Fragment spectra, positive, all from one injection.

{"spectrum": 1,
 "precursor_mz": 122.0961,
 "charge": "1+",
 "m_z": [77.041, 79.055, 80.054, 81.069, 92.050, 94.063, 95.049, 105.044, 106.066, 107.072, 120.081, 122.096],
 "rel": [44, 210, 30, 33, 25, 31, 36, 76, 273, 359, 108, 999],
 "assignment": ["", "C6H7+", "", "C6H9+", "C6H6N+", "", "", "", "C7H8N+", "", "", "C8H12N+ precursor"]}
Call: Ion formula C8H12N+; adduct and structure open. RT 7.8 min.

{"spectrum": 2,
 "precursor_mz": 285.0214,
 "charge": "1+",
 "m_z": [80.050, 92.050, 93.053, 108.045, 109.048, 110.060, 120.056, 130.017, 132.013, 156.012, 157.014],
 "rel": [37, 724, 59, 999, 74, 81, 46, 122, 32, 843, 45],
 "assignment": ["C5H6N+", "C6H6N+ (piece *c1ccc(N)cc1)", "", "C6H6NO+", "", "C6H8NO+", "C6H6N3+", "C4H5ClN3+ (piece *Nc1ccc(Cl)nn1)", "", "C6H6NO2S+ (piece *S(=O)(=O)c1ccc(N)cc1)", ""]}
Call: [M+H]+, C10H9ClN4O2S, Nc1ccc(S(=O)(=O)Nc2ccc(Cl)nn2)cc1, Sulfachloropyridazine [level 2]. Class: Benzenoids / Benzene and substituted derivatives. RT 2.8 min.

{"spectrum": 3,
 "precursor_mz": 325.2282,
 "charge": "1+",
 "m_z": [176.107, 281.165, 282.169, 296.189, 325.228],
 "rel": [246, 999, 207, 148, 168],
 "assignment": ["C11H14NO+", "C18H21N2O+", "", "", "C21H29N2O+ precursor"]}
Call: Ion formula C21H29N2O+; adduct and structure open. Likely class: Benzene and substituted derivatives. RT 5.2 min.

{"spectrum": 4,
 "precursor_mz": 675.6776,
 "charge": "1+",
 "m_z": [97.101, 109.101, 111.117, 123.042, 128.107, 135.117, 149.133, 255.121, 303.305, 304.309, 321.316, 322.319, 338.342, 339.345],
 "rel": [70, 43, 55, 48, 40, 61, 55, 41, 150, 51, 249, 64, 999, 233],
 "assignment": ["C7H13+", "C8H13+", "C8H15+", "", "C7H14NO+", "C10H15+", "C11H17+", "", "C22H39+", "", "C22H41O+", "", "C22H44NO+", ""]}
Call: Ion formula C44H87N2O2+; adduct and structure open. Likely class: Fatty Acyls. RT 6.8 min.

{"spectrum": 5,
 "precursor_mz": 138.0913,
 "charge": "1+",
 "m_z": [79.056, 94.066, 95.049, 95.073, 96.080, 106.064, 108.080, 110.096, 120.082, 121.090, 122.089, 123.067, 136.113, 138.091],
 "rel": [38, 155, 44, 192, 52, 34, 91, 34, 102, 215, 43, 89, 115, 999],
 "assignment": ["", "C6H8N+", "C6H7O+", "", "C6H10N+", "C7H8N+", "C7H10N+", "C7H12N+", "C8H10N+", "", "", "", "", "C8H12NO+ precursor"]}
Call: Ion formula C8H12NO+; adduct and structure open. RT 9.1 min.

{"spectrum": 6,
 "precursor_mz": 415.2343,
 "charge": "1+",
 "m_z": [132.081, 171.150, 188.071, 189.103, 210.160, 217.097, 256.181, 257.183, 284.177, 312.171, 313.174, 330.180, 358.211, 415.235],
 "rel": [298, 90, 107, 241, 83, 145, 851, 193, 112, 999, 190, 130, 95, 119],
 "assignment": ["C9H10N+", "C9H19N2O+", "C11H10NO2+", "C11H13N2O+", "C11H20N3O+", "C12H13N2O2+", "C16H22N3+", "", "", "C18H22N3O2+", "", "C18H24N3O3+", "", "C22H31N4O4+ precursor"]}
Call: Level 3: C22H30N4O4 | [M+H]+ | Tentoxin or isomer | CC(C)CC1NC(=O)C(C)N(C)C(=O)CNC(=O)C(=Cc2ccccc2)N(C)C1=O Could also be Cc1c(O)[nH]c(CC(C)C)c(O)n(C)c(Cc2ccccc2)c(O)ncc(=O)n1C. Belongs to Organic acids and derivatives > Carboxylic acids and derivatives. RT 3.8 min.

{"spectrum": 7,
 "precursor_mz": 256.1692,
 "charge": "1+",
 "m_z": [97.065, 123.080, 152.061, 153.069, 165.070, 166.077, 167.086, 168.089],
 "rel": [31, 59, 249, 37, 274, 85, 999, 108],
 "assignment": ["", "C8H11O+", "", "", "", "", "C13H11+", ""]}
Call: Ion formula C17H22NO+; adduct and structure open. Likely class: Benzene and substituted derivatives. RT 3.4 min.

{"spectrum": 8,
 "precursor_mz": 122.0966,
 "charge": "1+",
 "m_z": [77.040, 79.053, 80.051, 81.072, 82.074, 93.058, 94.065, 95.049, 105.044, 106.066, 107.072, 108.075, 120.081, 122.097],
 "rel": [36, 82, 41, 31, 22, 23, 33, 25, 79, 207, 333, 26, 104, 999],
 "assignment": ["C6H5+", "C6H7+", "", "", "", "", "C6H8N+", "", "", "C7H8N+", "", "", "", "C8H12N+ precursor"]}
Call: Ion formula C8H12N+; adduct and structure open. Likely class: Pyridines and derivatives. RT 8.4 min.

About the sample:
Acquired on: impact HD
Run type: blank
Method: LC-MS/MS, Bruker impact HD
Study: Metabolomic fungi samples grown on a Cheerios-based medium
Keywords: Metabolomic, fungi, Microbes, Cheerios
Accession: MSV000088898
